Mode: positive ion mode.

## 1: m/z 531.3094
81.0697 10 <C6H9+> / 93.0698 7 <C7H9+> / 95.0857 10 <C7H11+> / 105.0698 12 <C8H9+> / 107.0854 9 <C8H11+> / 108.0113 9 <C2H6NO2S+> / 119.0856 10 <C9H11+> / 121.1010 7 <C9H13+> / 124.0424 10 <C3H10NO2S+> / 126.0219 100 <C2H8NO3S+> / 131.0854 7 <C10H11+> / 133.1008 7 <C10H13+> / 145.1012 11 <C11H13+> / 147.1166 9 <C11H15+> / 157.1010 7 <C12H13+> / 159.1167 13 <C12H15+> / 317.2257 9 / 335.2362 19 / 353.2470 15 / 460.2455 21 / 478.2582 48 / 496.2712 76 <C26H42NO6S+>
Annotation?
C26H47N2O7S+; most likely C26H43NO7S as [M+NH4]+. No structure assigned. Likely class: Steroids and steroid derivatives. It comes off at 329 s.
Ranked candidates for C26H43NO7S [M+NH4]+: 0.17 7-oxo-taurodeoxycholate, CC(CCC(=O)NCCS(=O)(=O)O)C1CCC2C3C(=O)CC4CC(O)CCC4(C)C3CC(O)C12C; 0.09 CC(CCC(=O)NCCS(=O)(=O)O)C1CCC2C3C(=O)C(O)C4CC(O)CCC4(C)C3CCC12C (in silico); 0.74 other

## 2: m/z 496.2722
81.0698 10 <C6H9+> / 93.0697 10 <C7H9+> / 95.0854 11 <C7H11+> / 105.0698 15 <C8H9+> / 106.0497 16 <C3H8NO3+> / 107.0853 12 <C8H11+> / 108.0112 8 <C2H6NO2S+> / 119.0855 8 <C9H11+> / 126.0218 100 <C2H8NO3S+> / 131.0855 10 <C10H11+> / 145.1010 12 <C11H13+> / 147.1165 10 <C11H15+> / 157.1010 11 <C12H13+> / 159.1168 15 <C12H15+> / 209.1323 11 <C16H17+> / 335.2363 19 <C24H31O+> / 337.2516 10 <C24H33O+> / 353.2471 15 <C24H33O2+> / 442.2935 19 / 460.2498 13 <C26H38NO4S+> / 460.3032 14 / 478.2563 18
Best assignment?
Composition C26H42NO6S+; not identified further. Likely class: Steroids and steroid derivatives. It comes off at 330 s.

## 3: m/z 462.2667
81.0698 23 <C6H9+> / 93.0697 17 <C7H9+> / 95.0854 21 <C7H11+> / 105.0698 28 <C8H9+> / 107.0854 20 <C8H11+> / 108.0477 19 / 119.0854 25 <C9H11+> / 126.0218 100 <C2H8NO3S+> / 131.0855 18 <C10H11+> / 133.1012 18 <C10H13+> / 143.0854 16 <C11H11+> / 145.1010 22 <C11H13+> / 157.1010 24 <C12H13+> / 159.1168 35 <C12H15+> / 185.1324 21 <C14H17+> / 199.1479 25 <C15H19+> / 209.1322 36 <C16H17+> / 227.1427 23 / 319.2415 34 <C24H31+> / 337.2518 80 <C24H33O+> / 444.2938 17 / 462.2638 81 <C26H40NO4S+ (precursor)>
What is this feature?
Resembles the [M+H-2H2O]+ spectrum of Taurocholic acid (CC(CCC(=O)NCCS(=O)(=O)O)C1CCC2C3C(O)CC4CC(O)CCC4(C)C3CC(O)C12C, m/z 480.2778); the precursor differs by -H2O. (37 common, 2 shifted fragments) That gives C26H40NO4S+. Treat the relationship as a lead only. It comes off at 331 s.

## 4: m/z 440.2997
81.0697 11 <C6H9+> / 93.0696 14 <C7H9+> / 105.0698 18 <C8H9+> / 107.0854 17 <C8H11+> / 119.0854 10 <C9H11+> / 143.0853 17 <C11H11+> / 145.1010 18 <C11H13+> / 157.1007 8 <C12H13+> / 159.1169 16 <C12H15+> / 169.1017 9 <C13H13+> / 171.1168 11 <C13H15+> / 183.1169 10 <C14H15+> / 197.1317 12 <C15H17+> / 239.1789 8 <C18H23+> / 253.1946 57 / 254.2032 9 / 271.2047 24 / 333.2205 11 / 351.2308 50 <C24H31O2+> / 369.2415 100 <C24H33O3+> / 387.2519 75 <C24H35O4+> / 405.2627 14 <C24H37O5+>
What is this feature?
C24H42NO6+; most likely C24H38O6 as [M+NH4]+. No structure assigned. Likely class: Steroids and steroid derivatives. It comes off at 331 s.
Ranked candidates for C24H38O6 [M+NH4]+: 0.17 CC(C(=O)CC(=O)O)C1CCC2C3C(O)CC4CC(O)CCC4(C)C3CC(O)C12C (in silico); 0.83 other

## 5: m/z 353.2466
55.0544 6 <C4H7+> / 79.0540 5 <C6H7+> / 81.0697 9 <C6H9+> / 93.0697 10 <C7H9+> / 95.0854 8 <C7H11+> / 105.0697 12 <C8H9+> / 107.0854 8 <C8H11+> / 119.0854 8 <C9H11+> / 131.0854 8 <C10H11+> / 143.0854 9 <C11H11+> / 145.1010 11 <C11H13+> / 157.1010 11 <C12H13+> / 159.1166 10 <C12H15+> / 169.1009 6 <C13H13+> / 171.1168 6 <C13H15+> / 183.1168 8 <C14H15+> / 185.1321 6 <C14H17+> / 197.1322 7 <C15H17+> / 199.1477 5 <C15H19+> / 211.1478 7 <C16H19+> / 271.1687 5 <C18H23O2+> / 353.2464 100 <C24H33O2+ (precursor)>
What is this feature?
Composition C24H33O2+; not identified further. Likely class: Steroids and steroid derivatives. It comes off at 335 s.

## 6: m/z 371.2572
81.0697 18 / 93.0698 16 <C7H9+> / 95.0855 16 <C7H11+> / 105.0698 23 <C8H9+> / 107.0854 19 <C8H11+> / 119.0856 15 <C9H11+> / 121.1010 14 <C9H13+> / 131.0855 12 <C10H11+> / 133.1010 15 <C10H13+> / 145.1010 24 <C11H13+> / 147.1168 16 <C11H15+> / 157.1009 13 <C12H13+> / 159.1166 25 <C12H15+> / 161.1322 12 <C12H17+> / 171.1164 11 <C13H15+> / 173.1321 13 <C13H17+> / 213.1635 12 <C16H21+> / 253.1943 39 <C19H25+> / 255.2102 69 <C19H27+> / 283.2417 15 <C21H31+> / 353.2466 58 <C24H33O2+> / 371.2572 100 <C24H35O3+ (precursor)>
What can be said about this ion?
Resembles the [M+H-2H2O]+ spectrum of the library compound (CC(C(O)CC(=O)O)C1CCC2C3C(O)CC4CC(O)CCC4(C)C3CCC12C, m/z 373.2737); the precursor differs by -H2. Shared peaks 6, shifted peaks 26. Ion formula C24H35O3+. The scaffold is a hypothesis. It comes off at 328 s.

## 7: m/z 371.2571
81.0697 15 <C6H9+> / 93.0698 17 <C7H9+> / 95.0854 15 <C7H11+> / 105.0697 20 <C8H9+> / 107.0853 18 <C8H11+> / 119.0855 15 <C9H11+> / 131.0854 12 <C10H11+> / 133.1010 10 <C10H13+> / 143.0853 11 <C11H11+> / 145.1009 20 <C11H13+> / 147.1166 10 <C11H15+> / 157.1011 15 <C12H13+> / 159.1166 19 <C12H15+> / 171.1165 11 <C13H15+> / 183.1165 11 <C14H15+> / 185.1325 11 <C14H17+> / 197.1323 10 <C15H17+> / 199.1478 10 <C15H19+> / 253.1947 10 <C19H25+> / 255.2104 13 <C19H27+> / 353.2465 98 <C24H33O2+> / 371.2570 100 <C24H35O3+ (precursor)>
What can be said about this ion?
Composition C24H35O3+; not identified further. Likely class: Steroids and steroid derivatives. It comes off at 335 s.

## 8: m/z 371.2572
81.0698 11 <C6H9+> / 93.0698 11 <C7H9+> / 95.0853 9 <C7H11+> / 105.0699 14 <C8H9+> / 107.0854 11 <C8H11+> / 119.0854 13 <C9H11+> / 131.0855 9 <C10H11+> / 133.1011 9 <C10H13+> / 145.1011 14 <C11H13+> / 147.1167 9 <C11H15+> / 157.1011 9 <C12H13+> / 159.1168 18 <C12H15+> / 171.1167 9 <C13H15+> / 197.1322 8 <C15H17+> / 199.1479 9 <C15H19+> / 213.1636 12 <C16H21+> / 239.1786 11 <C18H23+> / 253.1946 28 <C19H25+> / 254.2023 14 <C19H26+•> / 255.2102 22 <C19H27+> / 353.2468 15 <C24H33O2+> / 371.2572 100 <C24H35O3+ (precursor)>
Annotation?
Composition C24H35O3+; not identified further. Likely class: Steroids and steroid derivatives. It comes off at 332 s.

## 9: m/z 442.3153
81.0699 12 <C6H9+> / 95.0855 13 <C7H11+> / 105.0697 13 <C8H9+> / 107.0856 17 <C8H11+> / 119.0853 10 <C9H11+> / 143.0858 10 <C11H11+> / 145.1009 22 <C11H13+> / 147.1167 11 <C11H15+> / 157.1010 10 <C12H13+> / 159.1167 13 <C12H15+> / 173.1317 9 <C13H17+> / 183.1175 10 <C14H15+> / 185.1322 11 <C14H17+> / 199.1478 10 <C15H19+> / 213.1633 10 <C16H21+> / 253.1948 26 / 255.2101 45 / 283.2418 10 <C21H31+> / 353.2469 48 <C24H33O2+> / 371.2571 100 <C24H35O3+> / 389.2679 80 <C24H37O4+> / 407.2786 17 <C24H39O5+>
What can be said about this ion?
C24H44NO6+; most likely C24H40O6 as [M+NH4]+. No structure assigned. Likely class: Steroids and steroid derivatives. It comes off at 328 s.
Ranked candidates for C24H40O6 [M+NH4]+: 0.05 1b,3a,7b-Trihydroxy-5b-cholanoic acid, CC12CCC3C(C(O)CC4CC(O)CC(O)C43C)C1CCC2C(O)CCCC(=O)O; 0.04 CC(CC(O)C(=O)O)C1CC(O)C2C3C(O)CC4CC(O)CCC4(C)C3CCC12C; 0.03 CC(C(O)CC(=O)O)C1CCC2C3C(O)CC4CC(O)CCC4(C)C3CC(O)C12C; 0.88 other

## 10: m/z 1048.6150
81.0698 11 <C6H9+> / 95.0855 12 <C7H11+> / 105.0698 14 <C8H9+> / 107.0854 15 <C8H11+> / 119.0855 12 <C9H11+> / 126.0219 95 <C2H8NO3S+> / 133.1010 11 <C10H13+> / 145.1011 14 <C11H13+> / 157.1008 18 <C12H13+> / 159.1167 15 <C12H15+> / 185.1322 13 <C14H17+> / 199.1478 20 <C15H19+> / 208.0632 16 <C7H14NO4S+> / 209.1322 31 / 213.1635 17 <C16H21+> / 227.1429 27 <C16H19O+> / 319.2414 27 / 337.2519 42 / 462.2664 100 / 480.2773 84 <C26H42NO5S+> / 498.2875 61 / 516.2988 27
Which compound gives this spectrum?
Composition C52H94N3O14S2+; not identified further. This ion alone may not settle the call. It comes off at 336 s.

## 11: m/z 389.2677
79.0541 17 <C6H7+> / 81.0697 20 <C6H9+> / 93.0698 23 <C7H9+> / 95.0854 22 <C7H11+> / 105.0698 32 <C8H9+> / 107.0854 30 <C8H11+> / 119.0854 27 <C9H11+> / 121.1011 15 <C9H13+> / 131.0854 19 <C10H11+> / 133.1011 19 <C10H13+> / 143.0853 17 <C11H11+> / 145.1010 38 <C11H13+> / 147.1166 24 <C11H15+> / 157.1008 18 <C12H13+> / 159.1166 32 <C12H15+> / 161.1322 15 <C12H17+> / 185.1323 16 <C14H17+> / 255.2101 38 <C19H27+> / 273.2202 18 <C19H29O+> / 353.2466 100 <C24H33O2+> / 371.2569 74 <C24H35O3+> / 389.2675 47 <C24H37O4+ (precursor)>
Identity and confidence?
Composition C24H37O4+; not identified further. It comes off at 335 s.

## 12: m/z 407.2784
81.0698 15 <C6H9+> / 93.0697 21 <C7H9+> / 95.0856 16 <C7H11+> / 105.0698 29 <C8H9+> / 107.0853 23 <C8H11+> / 109.1011 11 <C8H13+> / 119.0857 15 <C9H11+> / 121.1010 11 <C9H13+> / 131.0856 15 <C10H11+> / 133.1010 13 <C10H13+> / 145.1010 27 <C11H13+> / 157.1007 15 <C12H13+> / 159.1170 19 <C12H15+> / 173.1329 10 <C13H17+> / 185.1313 11 / 199.1483 11 <C15H19+> / 213.1635 13 <C16H21+> / 253.1945 23 / 255.2104 43 <C19H27+> / 353.2469 45 <C24H33O2+> / 371.2572 100 <C24H35O3+> / 389.2684 30 <C24H37O4+>
Best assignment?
Composition C24H39O5+; not identified further. Likely class: Steroids and steroid derivatives. It comes off at 330 s.

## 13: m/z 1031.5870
81.0698 10 <C6H9+> / 105.0699 11 <C8H9+> / 107.0854 11 <C8H11+> / 119.0854 11 <C9H11+> / 126.0219 72 <C2H8NO3S+> / 133.1010 8 <C10H13+> / 145.1012 11 <C11H13+> / 157.1010 14 <C12H13+> / 159.1167 13 <C12H15+> / 171.1166 9 <C13H15+> / 183.1166 10 <C14H15+> / 185.1322 10 <C14H17+> / 199.1480 14 <C15H19+> / 208.0635 12 <C7H14NO4S+> / 209.1322 23 / 213.1633 10 <C16H21+> / 227.1430 17 <C16H19O+> / 319.2416 17 / 337.2517 30 / 462.2663 100 <C26H40NO4S+> / 480.2770 65 / 498.2870 21
Which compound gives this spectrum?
Composition C52H91N2O14S2+; not identified further. Likely class: Steroids and steroid derivatives. It comes off at 334 s.
Ranked candidates for C26H45NO7S [2M+H]+: 0.30 taurohyocholic acid, CC(CCC(=O)NCCS(=O)(=O)O)C1CCC2C3C(O)C(O)C4CC(O)CCC4(C)C3CCC12C; 0.70 other

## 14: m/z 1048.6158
81.0697 12 <C6H9+> / 86.0963 11 <C5H12N+> / 107.0855 14 <C8H11+> / 126.0219 100 <C2H8NO3S+> / 133.1009 11 <C10H13+> / 145.1011 12 <C11H13+> / 147.1167 13 <C11H15+> / 157.1011 16 <C12H13+> / 159.1168 17 <C12H15+> / 171.1167 11 <C13H15+> / 185.1319 15 <C14H17+> / 199.1481 20 <C15H19+> / 208.0635 13 <C7H14NO4S+> / 209.1323 34 / 213.1635 16 <C16H21+> / 227.1427 23 <C16H19O+> / 319.2412 32 / 337.2520 48 / 462.2662 74 / 480.2769 79 / 498.2884 44 / 516.2989 16
Best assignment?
Composition C52H94N3O14S2+; not identified further. This ion alone may not settle the call. It comes off at 332 s.

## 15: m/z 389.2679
81.0698 12 <C6H9+> / 93.0697 10 <C7H9+> / 95.0854 11 <C7H11+> / 105.0698 15 <C8H9+> / 107.0855 12 <C8H11+> / 119.0854 13 <C9H11+> / 131.0854 9 <C10H11+> / 133.1011 9 <C10H13+> / 145.1010 17 <C11H13+> / 147.1167 9 <C11H15+> / 157.1009 9 <C12H13+> / 159.1167 15 <C12H15+> / 171.1165 12 <C13H15+> / 173.1322 7 <C13H17+> / 197.1322 9 <C15H17+> / 199.1481 12 <C15H19+> / 213.1635 11 <C16H21+> / 239.1787 11 <C18H23+> / 261.1473 8 <C16H21O3+> / 353.2467 9 <C24H33O2+> / 371.2572 100 <C24H35O3+> / 389.2679 26 <C24H37O4+ (precursor)>
Which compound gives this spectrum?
Composition C24H37O4+; not identified further. Likely class: Steroids and steroid derivatives. It comes off at 331 s.

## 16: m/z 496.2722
81.0697 7 <C6H9+> / 93.0697 7 <C7H9+> / 95.0853 6 <C7H11+> / 105.0698 10 <C8H9+> / 107.0853 7 <C8H11+> / 108.0112 6 <C2H6NO2S+> / 108.0477 10 <C3H10NOS+> / 119.0853 7 <C9H11+> / 126.0218 100 <C2H8NO3S+> / 131.0854 6 <C10H11+> / 133.1009 7 <C10H13+> / 145.1011 8 <C11H13+> / 147.1165 8 <C11H15+> / 157.1010 9 <C12H13+> / 159.1166 10 <C12H15+> / 209.1318 5 <C16H17+> / 317.2254 8 <C24H29+> / 335.2359 21 <C24H31O+> / 353.2466 12 <C24H33O2+> / 371.2572 9 <C24H35O3+> / 460.2452 14 / 478.2569 16
What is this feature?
Composition C26H42NO6S+; not identified further. Likely class: Steroids and steroid derivatives. It comes off at 327 s.

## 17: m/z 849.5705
81.0698 9 <C6H9+> / 93.0698 12 <C7H9+> / 95.0854 10 <C7H11+> / 105.0698 13 <C8H9+> / 107.0854 14 <C8H11+> / 119.0854 11 <C9H11+> / 131.0854 8 <C10H11+> / 133.1012 8 <C10H13+> / 143.0854 9 <C11H11+> / 145.1011 16 <C11H13+> / 147.1167 12 <C11H15+> / 157.1011 11 <C12H13+> / 159.1167 17 <C12H15+> / 161.1323 9 <C12H17+> / 185.1322 8 <C14H17+> / 199.1481 9 <C15H19+> / 255.2102 16 <C19H27+> / 353.2466 100 <C24H33O2+> / 371.2573 88 <C24H35O3+> / 389.2677 56 <C24H37O4+> / 407.2785 21 <C24H39O5+> / 425.2895 10 <C24H41O6+>
Best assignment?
Composition C48H81O12+; not identified further. Likely class: Steroids and steroid derivatives. It comes off at 335 s.

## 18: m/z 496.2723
81.0697 9 <C6H9+> / 93.0697 9 <C7H9+> / 95.0855 11 <C7H11+> / 105.0697 12 <C8H9+> / 106.0498 18 <C3H8NO3+> / 107.0853 11 <C8H11+> / 119.0854 10 <C9H11+> / 126.0219 100 <C2H8NO3S+> / 143.0856 9 <C11H11+> / 145.1010 11 <C11H13+> / 147.1165 9 <C11H15+> / 157.1010 11 <C12H13+> / 159.1168 14 <C12H15+> / 209.1321 12 <C16H17+> / 335.2361 20 <C24H31O+> / 337.2513 19 <C24H33O+> / 353.2465 14 <C24H33O2+> / 442.2940 40 / 460.2498 17 <C26H38NO4S+> / 460.3054 10 / 478.2610 22 <C26H40NO5S+> / 496.2727 13 <C26H42NO6S+ (precursor)>
Which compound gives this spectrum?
Composition C26H42NO6S+; not identified further. Likely class: Steroids and steroid derivatives. It comes off at 334 s.
Ranked candidates for C26H41NO6S [M+H]+: 0.04 CC(CCC(=O)NCCS(=O)(=O)O)C1CCC2C3C(=O)C=C4CC(O)CCC4(C)C3CCC12C (in silico); 0.04 CC(CCC(=O)NCCS(=O)(=O)O)C1CCC2C3=CCC4CC(O)CCC4(C)C3CC(=O)C21C (in silico); 0.03 CC(CCC(=O)NCCS(=O)(=O)O)C1CCC2C3=C(C(=O)CC21C)C1(C)CCC(O)CC1CC3 (in silico); 0.89 other

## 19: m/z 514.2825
81.0697 11 <C6H9+> / 93.0698 11 <C7H9+> / 95.0854 11 <C7H11+> / 105.0698 11 <C8H9+> / 106.0320 12 <C3H8NOS+> / 107.0853 9 <C8H11+> / 108.0112 8 <C2H6NO2S+> / 119.0856 10 <C9H11+> / 126.0218 100 <C2H8NO3S+> / 131.0853 6 <C10H11+> / 133.1011 7 <C10H13+> / 143.0854 6 <C11H11+> / 145.1011 10 <C11H13+> / 147.1167 8 <C11H15+> / 157.1010 7 <C12H13+> / 159.1166 11 <C12H15+> / 335.2359 23 <C24H31O+> / 353.2468 17 <C24H33O2+> / 371.2573 8 <C24H35O3+> / 460.2472 19 <C23H40O7S+•> / 478.2595 32 / 496.2678 33
What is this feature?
C26H44NO7S+; most likely C26H43NO7S as [M+H]+. No structure assigned. Likely class: Steroids and steroid derivatives. It comes off at 328 s.
Ranked candidates for C26H43NO7S [M+H]+: 0.07 7-oxo-taurodeoxycholate, CC(CCC(=O)NCCS(=O)(=O)O)C1CCC2C3C(=O)CC4CC(O)CCC4(C)C3CC(O)C12C; 0.06 CC(CCC(=O)NCCS(=O)(=O)O)C1CCC2C3C(=O)C(O)C4CC(O)CCC4(C)C3CCC12C (in silico); 0.87 other

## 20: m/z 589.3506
81.0698 10 <C6H9+> / 93.0698 10 <C7H9+> / 95.0853 8 <C7H11+> / 105.0698 14 <C8H9+> / 108.0113 8 / 126.0218 75 <C2H8NO3S+> / 147.1168 8 <C11H15+> / 157.1010 9 <C12H13+> / 159.1167 22 <C12H15+> / 161.1324 13 <C12H17+> / 171.1169 9 <C13H15+> / 173.1326 10 <C13H17+> / 185.1329 16 <C14H17+> / 187.1484 10 <C14H19+> / 236.0587 14 / 253.1951 9 / 319.2420 20 / 365.2827 11 / 411.2896 11 / 500.2831 29 / 518.2921 36 <C29H44NO5S+> / 536.3031 100 <C29H46NO6S+>
Annotation?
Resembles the [M+NH4]+ spectrum of Taurocholic acid (CC(CCC(=O)NCCS(=O)(=O)O)C1CCC2C3C(O)CC4CC(O)CCC4(C)C3CC(O)C12C, m/z 533.3255); the precursor differs by +C3H4O. 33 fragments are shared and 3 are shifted. That gives C29H49NO8S ([M+NH4]+). Treat the relationship as a lead only. It comes off at 330 s.

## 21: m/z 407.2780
81.0697 23 <C6H9+> / 93.0698 29 <C7H9+> / 95.0854 22 <C7H11+> / 105.0698 37 <C8H9+> / 107.0854 38 <C8H11+> / 119.0854 29 <C9H11+> / 121.1011 22 <C9H13+> / 131.0854 21 <C10H11+> / 133.1011 25 <C10H13+> / 135.1166 22 <C10H15+> / 145.1011 40 <C11H13+> / 147.1167 34 <C11H15+> / 157.1013 18 <C12H13+> / 159.1167 31 <C12H15+> / 161.1323 26 <C12H17+> / 185.1323 19 <C14H17+> / 253.1946 18 / 255.2103 45 <C19H27+> / 273.2207 30 <C19H29O+> / 353.2466 87 <C24H33O2+> / 371.2572 100 <C24H35O3+> / 389.2679 33 <C24H37O4+>
Annotation?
Composition C24H39O5+; not identified further. Likely class: Steroids and steroid derivatives. It comes off at 334 s.

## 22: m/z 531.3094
81.0698 9 <C6H9+> / 93.0700 8 <C7H9+> / 95.0854 10 <C7H11+> / 105.0700 9 <C8H9+> / 119.0854 8 <C9H11+> / 126.0219 100 <C2H8NO3S+> / 133.1008 9 <C10H13+> / 145.1010 10 <C11H13+> / 157.1013 10 <C12H13+> / 159.1168 13 <C12H15+> / 183.1167 8 <C14H15+> / 197.1329 7 <C15H17+> / 208.0639 11 / 209.1327 8 <C16H17+> / 227.1419 8 <C16H19O+> / 317.2261 10 / 335.2362 27 / 353.2460 14 / 460.2512 37 <C26H38NO4S+> / 478.2615 63 <C26H40NO5S+> / 496.2718 58 <C26H42NO6S+> / 514.2845 10 <C26H44NO7S+>
Identity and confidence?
Level 3: related to the [M+NH4]+ ion of a known compound, CC(CCC(=O)O)C1CCC2C3C(O)CC4CC(NCCS(=O)(=O)O)CCC4(C)C3CC(O)C12C, with -H2 (-2.0157 Da). (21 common, 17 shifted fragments) Likely C26H43NO7S, observed as [M+NH4]+. Probably two fewer hydrogens (one more ring or double bond); the site is not known. The formula is firmer than the structure. It comes off at 332 s.

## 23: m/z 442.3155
81.0698 9 <C6H9+> / 93.0699 8 <C7H9+> / 95.0853 16 <C7H11+> / 105.0698 6 <C8H9+> / 107.0858 8 <C8H11+> / 119.0855 13 <C9H11+> / 121.1011 7 <C9H13+> / 131.0856 8 <C10H11+> / 133.1010 9 <C10H13+> / 145.1010 15 <C11H13+> / 157.1011 9 <C12H13+> / 159.1168 8 <C12H15+> / 183.1167 8 <C14H15+> / 185.1331 9 <C14H17+> / 209.1326 6 / 211.1479 10 <C16H19+> / 229.1582 7 <C16H21O+> / 317.2261 7 / 335.2364 14 / 353.2465 61 <C24H33O2+> / 371.2576 54 <C24H35O3+> / 389.2680 100 <C24H37O4+>
What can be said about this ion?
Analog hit: 3-Dehydrocholic acid | CC(CCC(=O)O)C1CCC2C3C(O)CC4CC(=O)CCC4(C)C3CC(O)C12C | [M+NH4]+ | delta +18.0106 | +H2O. 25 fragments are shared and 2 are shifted. That gives C24H44NO6+. Treat the relationship as a lead only. It comes off at 335 s.

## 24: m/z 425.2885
81.0697 15 <C6H9+> / 93.0697 19 <C7H9+> / 95.0853 15 <C7H11+> / 105.0697 21 <C8H9+> / 107.0855 20 <C8H11+> / 119.0853 15 <C9H11+> / 133.1013 14 <C10H13+> / 143.0855 15 <C11H11+> / 145.1008 25 <C11H13+> / 147.1167 20 <C11H15+> / 157.1010 13 <C12H13+> / 159.1166 23 <C12H15+> / 161.1328 14 <C12H17+> / 185.1321 14 <C14H17+> / 199.1482 14 <C15H19+> / 213.1640 14 <C16H21+> / 253.1944 42 / 255.2102 84 / 283.2419 15 <C21H31+> / 353.2465 58 <C24H33O2+> / 371.2573 100 <C24H35O3+> / 389.2683 29 <C24H37O4+>
Best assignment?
Composition C24H41O6+; not identified further. Likely class: Steroids and steroid derivatives. It comes off at 327 s.

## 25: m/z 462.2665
81.0698 14 <C6H9+> / 93.0698 10 <C7H9+> / 95.0854 13 <C7H11+> / 105.0698 18 <C8H9+> / 107.0853 14 <C8H11+> / 119.0854 16 <C9H11+> / 126.0218 85 <C2H8NO3S+> / 131.0855 11 <C10H11+> / 133.1010 12 <C10H13+> / 145.1010 15 <C11H13+> / 157.1010 18 <C12H13+> / 159.1166 17 <C12H15+> / 183.1166 11 <C14H15+> / 185.1322 14 <C14H17+> / 199.1478 15 <C15H19+> / 208.0634 13 <C7H14NO4S+> / 209.1321 24 <C16H17+> / 213.1636 13 <C16H21+> / 227.1429 18 / 319.2413 25 <C24H31+> / 337.2517 64 <C24H33O+> / 462.2661 100 <C26H40NO4S+ (precursor)>
Which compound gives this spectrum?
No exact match. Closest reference: Taurocholic acid, CC(CCC(=O)NCCS(=O)(=O)O)C1CCC2C3C(O)CC4CC(O)CCC4(C)C3CC(O)C12C ([M+H-2H2O]+ 480.2778), shifted by -18.0106 (-H2O). (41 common, 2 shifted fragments) Ion formula C26H40NO4S+. The formula is firmer than the structure. It comes off at 335 s.

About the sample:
Organism: Mus musculus
Mass spectrometer: Q Exactive
Run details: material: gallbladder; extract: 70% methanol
Study: BAAT knockout mouse metabolome
MassIVE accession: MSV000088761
